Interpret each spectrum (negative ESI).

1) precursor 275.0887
68.997 314,
102.056 606 C4H8NO2-,
116.929 480,
128.036 999 C5H6NO3-,
146.046 421 C5H8NO4-
Call: Ion formula C10H15N2O7-; adduct and structure open. Class: Carboxylic acids and derivatives. (p = 1.00). Elutes at 14.1 min. Energy setting: 77.

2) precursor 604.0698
78.959 999 O3P-,
96.970 70 H2O4P-,
123.922 36,
148.187 36,
150.043 87 C5H4N5O-,
158.926 162,
203.861 35,
272.960 47,
320.980 53,
362.053 41 C8H18N3O9P2-,
424.007 128 C10H12N5O10P2-,
442.019 66,
604.073 68 C16H24N5O16P2- precursor
Call: Putatively Guanosine diphosphate mannose (C16H25N5O16P2, [M-H]-): N=c1nc(O)c2ncn(C3OC(COP(=O)(O)OP(=O)(O)OC4OC(CO)C(O)C(O)C4O)C(O)C3O)c2[nH]1 Stereochemistry is not determined. Compound class: Purine nucleotides. Elutes at 14.2 min. Energy setting: 77.

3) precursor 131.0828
42.910 105,
87.045 441 C4H7O2- (loss of CH4N2),
89.909 99,
131.083 999 C5H11N2O2- precursor
Call: Ion formula C5H11N2O2-; adduct and structure open. May be an in-source fragment. (p = 1.00). Elutes at 14.2 min. Energy setting: 77.

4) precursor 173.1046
41.015 42,
76.970 54,
131.083 999 C5H11N2O2- (loss of CH2N2),
154.948 267,
156.078 40,
173.104 68 C6H13N4O2- precursor
Call: Ion formula C6H13N4O2-; adduct and structure open. Class: Carboxylic acids and derivatives. (p = 1.00). Elutes at 14.3 min. Energy setting: 77.

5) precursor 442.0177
62.964 28,
78.959 999 O3P- metaphosphate,
150.042 256 C5H4N5O- from *n1cnc2c(=O)nc(N)[nH]c21,
158.926 357,
272.959 28,
344.042 76 C10H11N5O7P- from *P(=O)(O)OCC1OC(n2cnc3c(=O)nc(N)[nH]c32)C(O)C1O,
357.354 31,
424.008 79 C10H12N5O10P2- (loss of H2O),
442.016 38 C10H14N5O11P2- precursor
Call: Putatively Guanosine diphosphate (C10H15N5O11P2, [M-H]-): Nc1nc(=O)c2ncn(C3OC(COP(=O)(O)OP(=O)(O)O)C(O)C3O)c2[nH]1. Belongs to Nucleosides, nucleotides, and analogues / Purine nucleotides. Elutes at 14.6 min. Energy setting: 77.

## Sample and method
Mass spectrometer: Thermo Orbitrap Exploris 240
Run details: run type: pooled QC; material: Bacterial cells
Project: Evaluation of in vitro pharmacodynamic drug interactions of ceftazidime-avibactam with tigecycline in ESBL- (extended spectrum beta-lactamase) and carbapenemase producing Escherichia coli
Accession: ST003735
